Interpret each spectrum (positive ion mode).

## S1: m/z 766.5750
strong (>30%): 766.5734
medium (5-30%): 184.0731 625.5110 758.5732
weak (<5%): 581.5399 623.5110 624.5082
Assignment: Lipid: PC O-36:5 (C44H80NO7P, [M+H]+). Retention time: 6.2 min.
Peak formulas, by exact mass: 184.0731: C5H15NO4P+; 766.5734: C44H81NO7P+ precursor

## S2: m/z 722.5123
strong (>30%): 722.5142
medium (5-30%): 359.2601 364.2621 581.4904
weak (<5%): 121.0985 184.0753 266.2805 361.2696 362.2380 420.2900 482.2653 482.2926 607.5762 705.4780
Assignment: Composition C41H73NO7P+; not identified further. Retention time: 6.3 min.
Peak formulas, by exact mass: 184.0753: C12H10NO+; 482.2653: C25H41NO6P+; 722.5142: C41H73NO7P+ precursor

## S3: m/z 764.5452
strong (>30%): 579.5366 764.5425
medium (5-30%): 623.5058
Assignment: [M+H]+ of PS 34:0, C40H78NO10P (rule-based lipid annotation). Retention time: 6.3 min.
Peak formulas, by exact mass: 579.5366: C37H71O4+; 764.5425: C40H79NO10P+ precursor

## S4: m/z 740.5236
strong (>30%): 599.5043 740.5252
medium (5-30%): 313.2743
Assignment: Composition C41H75NO8P+; not identified further. Retention time: 6.4 min.
Peak formulas, by exact mass: 313.2743: C19H37O3+; 599.5043: C39H67O4+; 740.5252: C41H75NO8P+ precursor

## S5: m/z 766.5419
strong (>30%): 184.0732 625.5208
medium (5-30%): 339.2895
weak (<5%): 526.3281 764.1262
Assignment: Composition C43H77NO8P+; not identified further. Retention time: 6.5 min.
Peak formulas, by exact mass: 184.0732: C5H15NO4P+; 339.2895: C21H39O3+; 526.3281: C28H49NO6P+; 625.5208: C41H69O4+

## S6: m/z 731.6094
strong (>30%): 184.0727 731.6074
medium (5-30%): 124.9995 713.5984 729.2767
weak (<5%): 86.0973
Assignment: Fragments are those of a sphingomyelin. Mass fits SM 36:1;O2, C41H83N2O6P, as [M+H]+. Sum composition; the individual chains are not resolved. Retention time: 6.5 min.
Peak formulas, by exact mass: 124.9995: C2H6O4P+; 184.0727: C5H15NO4P+; 713.5984: C41H82N2O5P+ (loss of H2O); 731.6074: C41H84N2O6P+ precursor

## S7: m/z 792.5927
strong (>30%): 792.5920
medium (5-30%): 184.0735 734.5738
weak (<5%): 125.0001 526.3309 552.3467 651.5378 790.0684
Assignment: [M+H]+ of PC O-38:6, C46H82NO7P (rule-based lipid annotation). Only the total of carbons and double bonds is known. Retention time: 6.6 min.
Peak formulas, by exact mass: 184.0735: C5H15NO4P+; 651.5378: C43H71O4+; 792.5920: C46H83NO7P+ precursor

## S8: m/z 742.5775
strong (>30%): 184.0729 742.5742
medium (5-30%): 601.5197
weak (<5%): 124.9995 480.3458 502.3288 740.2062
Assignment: Level 3: PC O-34:3 | C42H80NO7P | [M+H]+. Only the total of carbons and double bonds is known. Retention time: 6.6 min.
Peak formulas, by exact mass: 184.0729: C5H15NO4P+; 502.3288: C26H49NO6P+; 601.5197: C39H69O4+; 742.5742: C42H81NO7P+ precursor

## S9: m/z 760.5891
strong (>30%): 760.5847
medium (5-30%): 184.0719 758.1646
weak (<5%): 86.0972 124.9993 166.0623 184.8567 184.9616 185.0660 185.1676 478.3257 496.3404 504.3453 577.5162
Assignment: phosphatidylcholine; PC 34:1; C42H82NO8P; [M+H]+. Sum composition; the individual chains are not resolved. Retention time: 6.6 min.
Peak formulas, by exact mass: 86.0972: C5H12N+; 124.9993: C2H6O4P+; 184.0719: C5H15NO4P+; 496.3404: C24H51NO7P+; 760.5847: C42H83NO8P+ precursor

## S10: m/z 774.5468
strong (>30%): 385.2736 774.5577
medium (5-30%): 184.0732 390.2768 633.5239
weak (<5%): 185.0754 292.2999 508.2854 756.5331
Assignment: Composition C45H77NO7P+; not identified further. Retention time: 6.6 min.
Peak formulas, by exact mass: 184.0732: C5H15NO4P+; 633.5239: C43H69O3+; 756.5331: C45H75NO6P+ (loss of H2O)

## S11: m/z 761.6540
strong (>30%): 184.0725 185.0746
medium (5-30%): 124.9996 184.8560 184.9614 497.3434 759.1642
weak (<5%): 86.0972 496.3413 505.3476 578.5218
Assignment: Fragments are those of a sphingomyelin. Mass fits SM 38:0;O2, C43H89N2O6P, as [M+H]+. Sum composition; the individual chains are not resolved. Retention time: 6.7 min.
Peak formulas, by exact mass: 86.0972: C5H12N+; 124.9996: C2H6O4P+; 184.0725: C5H15NO4P+

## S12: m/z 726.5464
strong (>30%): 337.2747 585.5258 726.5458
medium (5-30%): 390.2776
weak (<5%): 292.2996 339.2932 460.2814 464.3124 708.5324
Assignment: Lipid PE O-36:4 (C41H76NO7P, [M+H]+); chains and positions are not fixed. Retention time: 6.8 min.
Peak formulas, by exact mass: 337.2747: C21H37O3+; 460.2814: C23H43NO6P+; 585.5258: C39H69O3+; 708.5324: C41H75NO6P+ (loss of H2O); 726.5458: C41H77NO7P+ precursor

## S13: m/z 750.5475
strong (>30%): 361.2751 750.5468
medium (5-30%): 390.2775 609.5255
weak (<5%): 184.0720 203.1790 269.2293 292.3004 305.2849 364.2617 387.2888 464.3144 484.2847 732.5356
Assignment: C43H77NO7P+; most likely C43H76NO7P as [M+H]+. No structure assigned. Retention time: 6.8 min.
Peak formulas, by exact mass: 184.0720: C5H15NO4P+; 203.1790: C15H23+; 361.2751: C23H37O3+; 387.2888: C25H39O3+; 484.2847: C25H43NO6P+; 609.5255: C41H69O3+; 732.5356: C43H75NO6P+ (loss of H2O); 750.5468: C43H77NO7P+ precursor

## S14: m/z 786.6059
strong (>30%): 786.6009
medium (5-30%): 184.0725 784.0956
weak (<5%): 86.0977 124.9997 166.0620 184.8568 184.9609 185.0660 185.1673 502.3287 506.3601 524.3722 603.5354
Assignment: [M+H]+ of PC 36:2, C44H84NO8P (rule-based lipid annotation). Sum composition; the individual chains are not resolved. Retention time: 6.8 min.
Peak formulas, by exact mass: 124.9997: C2H6O4P+; 184.0725: C5H15NO4P+; 524.3722: C26H55NO7P+; 786.6009: C44H85NO8P+ precursor

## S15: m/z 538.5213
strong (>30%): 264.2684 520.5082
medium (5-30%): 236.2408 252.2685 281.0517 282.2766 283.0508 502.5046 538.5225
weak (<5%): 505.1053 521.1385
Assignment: Fragments are those of a ceramide. Mass fits Cer 18:1;O2/16:0, C34H67NO3, as [M+H]+. Double-bond positions are not determined. Retention time: 6.8 min.
Peak formulas, by exact mass: 252.2685: C17H34N+; 264.2684: C18H34N+; 520.5082: C34H66NO2+ (loss of H2O); 538.5225: C34H68NO3+ precursor

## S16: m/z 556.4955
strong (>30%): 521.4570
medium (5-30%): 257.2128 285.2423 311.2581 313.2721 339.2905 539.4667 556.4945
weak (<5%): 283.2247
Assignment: C33H66NO5+; most likely C33H62O5 as [M+NH4]+. No structure assigned. Retention time: 6.9 min.
Peak formulas, by exact mass: 285.2423: C17H33O3+; 311.2581: C19H35O3+; 313.2721: C19H37O3+; 339.2905: C21H39O3+; 521.4570: C33H61O4+ (loss of H2O + NH3); 539.4667: C33H63O5+ (loss of NH3); 556.4945: C33H66NO5+ precursor

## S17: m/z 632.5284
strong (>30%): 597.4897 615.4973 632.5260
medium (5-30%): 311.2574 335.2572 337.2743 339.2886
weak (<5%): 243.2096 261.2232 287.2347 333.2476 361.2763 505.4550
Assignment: diacylglycerol; DG 36:5; C39H66O5; [M+NH4]+. Sum composition; the individual chains are not resolved. Retention time: 7.0 min.
Peak formulas, by exact mass: 311.2574: C19H35O3+; 335.2572: C21H35O3+; 337.2743: C21H37O3+; 339.2886: C21H39O3+; 597.4897: C39H65O4+ (loss of H2O + NH3); 615.4973: C39H67O5+ (loss of NH3); 632.5260: C39H70NO5+ precursor

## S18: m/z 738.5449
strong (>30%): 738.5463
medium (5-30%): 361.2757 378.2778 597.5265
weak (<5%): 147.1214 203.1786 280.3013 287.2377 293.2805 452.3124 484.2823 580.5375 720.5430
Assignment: C42H77NO7P+; most likely C42H76NO7P as [M+H]+. No structure assigned. Retention time: 7.0 min.
Peak formulas, by exact mass: 203.1786: C15H23+; 484.2823: C25H43NO6P+; 597.5265: C40H69O3+; 738.5463: C42H77NO7P+ precursor

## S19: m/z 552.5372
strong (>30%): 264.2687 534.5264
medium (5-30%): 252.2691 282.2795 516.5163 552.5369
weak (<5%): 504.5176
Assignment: [M+H]+ of Cer 18:1;O2/17:0, C35H69NO3 (rule-based lipid annotation). Retention time: 7.0 min.
Peak formulas, by exact mass: 252.2691: C17H34N+; 264.2687: C18H34N+; 282.2795: C18H36NO+; 516.5163: C35H66NO+ (loss of 2 H2O); 534.5264: C35H68NO2+ (loss of H2O); 552.5369: C35H70NO3+ precursor

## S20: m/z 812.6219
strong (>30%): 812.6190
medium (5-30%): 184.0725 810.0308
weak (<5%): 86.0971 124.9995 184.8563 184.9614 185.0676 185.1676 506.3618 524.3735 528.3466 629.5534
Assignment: Lipid: PC 38:3 (C46H86NO8P, [M+H]+). Retention time: 7.1 min.
Peak formulas, by exact mass: 86.0971: C5H12N+; 124.9995: C2H6O4P+; 184.0725: C5H15NO4P+; 524.3735: C26H55NO7P+; 812.6190: C46H87NO8P+ precursor

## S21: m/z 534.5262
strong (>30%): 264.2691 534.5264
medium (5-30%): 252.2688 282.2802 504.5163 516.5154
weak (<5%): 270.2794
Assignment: Composition C35H68NO2+; not identified further. Retention time: 7.1 min.
Peak formulas, by exact mass: 252.2688: C17H34N+; 264.2691: C18H34N+; 282.2802: C18H36NO+; 504.5163: C34H66NO+ (loss of CH2O); 516.5154: C35H66NO+ (loss of H2O); 534.5264: C35H68NO2+ precursor

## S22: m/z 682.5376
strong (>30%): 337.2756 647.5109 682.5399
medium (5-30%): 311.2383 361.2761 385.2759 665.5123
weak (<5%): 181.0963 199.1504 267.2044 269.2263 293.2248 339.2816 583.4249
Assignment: Composition C43H72NO5+; not identified further. Retention time: 7.1 min.
Peak formulas, by exact mass: 293.2248: C22H29+; 311.2383: C22H31O+; 361.2761: C26H35N+•; 385.2759: C25H37O3+; 665.5123: C43H69O5+ (loss of NH3); 682.5399: C43H72NO5+ precursor

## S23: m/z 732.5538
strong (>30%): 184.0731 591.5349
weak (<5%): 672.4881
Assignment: Composition C40H79NO8P+; not identified further. Retention time: 7.1 min.
Peak formulas, by exact mass: 184.0731: C5H15NO4P+; 591.5349: C38H71O4+

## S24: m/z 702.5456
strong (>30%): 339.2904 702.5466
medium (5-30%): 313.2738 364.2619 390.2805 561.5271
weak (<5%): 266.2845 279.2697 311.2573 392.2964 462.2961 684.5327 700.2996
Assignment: C39H77NO7P+; most likely C39H76NO7P as [M+H]+. No structure assigned. Retention time: 7.1 min.
Peak formulas, by exact mass: 266.2845: C18H36N+; 279.2697: C19H35O+; 311.2573: C19H35O3+; 313.2738: C19H37O3+; 339.2904: C21H39O3+; 462.2961: C23H45NO6P+; 561.5271: C37H69O3+; 702.5466: C39H77NO7P+ precursor

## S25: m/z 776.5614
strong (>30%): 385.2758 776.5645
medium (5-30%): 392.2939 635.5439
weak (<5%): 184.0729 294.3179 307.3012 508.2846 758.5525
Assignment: Level 3: related to PE O-40:8, with +H2 (+2.0157 Da). So [M+H]+ of C45H78NO7P. The scaffold is a hypothesis. Retention time: 7.2 min.
Peak formulas, by exact mass: 184.0729: C5H15NO4P+; 307.3012: C21H39O+; 776.5645: C45H79NO7P+ precursor

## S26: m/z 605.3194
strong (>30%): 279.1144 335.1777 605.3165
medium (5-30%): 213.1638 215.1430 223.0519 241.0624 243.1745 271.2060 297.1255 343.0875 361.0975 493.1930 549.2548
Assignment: Tentative: Bis (2,4-di-tert-butylphenyl) pentaerythritol diphosphite (C33H50O6P2, [M+H]+), CC(C)(C)c1ccc(OP2OCC3(CO2)COP(Oc2ccc(C(C)(C)C)cc2C(C)(C)C)OC3)c(C(C)(C)C)c1, or a close isomer. Retention time: 7.2 min.
Peak formulas, by exact mass: 213.1638: C16H21+; 215.1430: C15H19O+; 223.0519: C11H12O3P+; 243.1745: C17H23O+; 271.2060: C19H27O+; 279.1144: C15H20O3P+; 335.1777: C19H28O3P+; 605.3165: C33H51O6P2+ precursor

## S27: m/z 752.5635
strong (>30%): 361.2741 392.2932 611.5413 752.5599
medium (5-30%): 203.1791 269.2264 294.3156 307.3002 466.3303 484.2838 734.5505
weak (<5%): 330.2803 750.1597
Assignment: Lipid PE O-38:5 (C43H78NO7P, [M+H]+); chains and positions are not fixed. Retention time: 7.2 min.
Peak formulas, by exact mass: 203.1791: C15H23+; 269.2264: C20H29+; 294.3156: C20H40N+; 307.3002: C21H39O+; 361.2741: C23H37O3+; 466.3303: C23H49NO6P+; 484.2838: C25H43NO6P+; 611.5413: C41H71O3+; 734.5505: C43H77NO6P+ (loss of H2O); 752.5599: C43H79NO7P+ precursor

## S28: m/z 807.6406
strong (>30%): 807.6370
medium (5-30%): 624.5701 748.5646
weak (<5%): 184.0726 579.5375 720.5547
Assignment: Lipid SM 40:2;O2 (C45H89N2O6P, [M+Na]+); chains and positions are not fixed. Retention time: 7.3 min.
Peak formulas, by exact mass: 748.5646: C42H80NNaO6P+ (loss of C3H9N); 807.6370: C45H89N2NaO6P+ precursor

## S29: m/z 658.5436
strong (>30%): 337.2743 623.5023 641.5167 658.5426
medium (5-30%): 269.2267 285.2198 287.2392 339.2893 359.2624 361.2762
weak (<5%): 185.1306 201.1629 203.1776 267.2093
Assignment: Lipid: DG 38:6 (C41H68O5, [M+NH4]+). Retention time: 7.3 min.
Peak formulas, by exact mass: 267.2093: C20H27+; 269.2267: C20H29+; 285.2198: C20H29O+; 337.2743: C21H37O3+; 339.2893: C21H39O3+; 623.5023: C41H67O4+ (loss of H2O + NH3); 641.5167: C41H69O5+ (loss of NH3); 658.5426: C41H72NO5+ precursor

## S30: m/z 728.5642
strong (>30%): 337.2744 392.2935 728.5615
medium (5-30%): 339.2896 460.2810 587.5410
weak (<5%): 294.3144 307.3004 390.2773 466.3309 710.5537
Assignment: Lipid PE O-36:3 (C41H78NO7P, [M+H]+); chains and positions are not fixed. Retention time: 7.3 min.
Peak formulas, by exact mass: 294.3144: C20H40N+; 307.3004: C21H39O+; 337.2744: C21H37O3+; 339.2896: C21H39O3+; 460.2810: C23H43NO6P+; 587.5410: C39H71O3+; 728.5615: C41H79NO7P+ precursor

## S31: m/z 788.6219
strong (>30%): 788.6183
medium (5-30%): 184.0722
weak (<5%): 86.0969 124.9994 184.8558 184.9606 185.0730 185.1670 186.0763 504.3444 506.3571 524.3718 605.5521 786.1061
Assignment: [M+H]+ of PC 36:1, C44H86NO8P (rule-based lipid annotation). Sum composition; the individual chains are not resolved. Retention time: 7.3 min.
Peak formulas, by exact mass: 124.9994: C2H6O4P+; 184.0722: C5H15NO4P+; 524.3718: C26H55NO7P+; 788.6183: C44H87NO8P+ precursor

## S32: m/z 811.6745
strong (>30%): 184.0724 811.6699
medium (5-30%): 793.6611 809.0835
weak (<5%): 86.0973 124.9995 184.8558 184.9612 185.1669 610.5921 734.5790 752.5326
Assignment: Level 3: SM 42:3;O2 | C47H91N2O6P | [M+H]+. Sum composition; the individual chains are not resolved. Retention time: 7.3 min.
Peak formulas, by exact mass: 124.9995: C2H6O4P+; 184.0724: C5H15NO4P+; 793.6611: C47H90N2O5P+ (loss of H2O); 811.6699: C47H92N2O6P+ precursor

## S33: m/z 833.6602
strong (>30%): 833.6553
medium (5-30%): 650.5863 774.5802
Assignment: Lipid SM 42:3;O2 (C47H91N2O6P, [M+Na]+); chains and positions are not fixed. Retention time: 7.3 min.
Peak formulas, by exact mass: 774.5802: C44H82NNaO6P+ (loss of C3H9N); 833.6553: C47H91N2NaO6P+ precursor

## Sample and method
Study design: Plasma from bariatric weight loss clinic patients with different glycemic status (normoglycemic, pre-diabetic, diabetic) and with or without neuropathy was profiled by untargeted metabolomics. The design allows comparing glycemic groups and neuropathy status.
Method: reversed-phase LC-MS positive mode QTOF
Run type: pooled QC
Dataset: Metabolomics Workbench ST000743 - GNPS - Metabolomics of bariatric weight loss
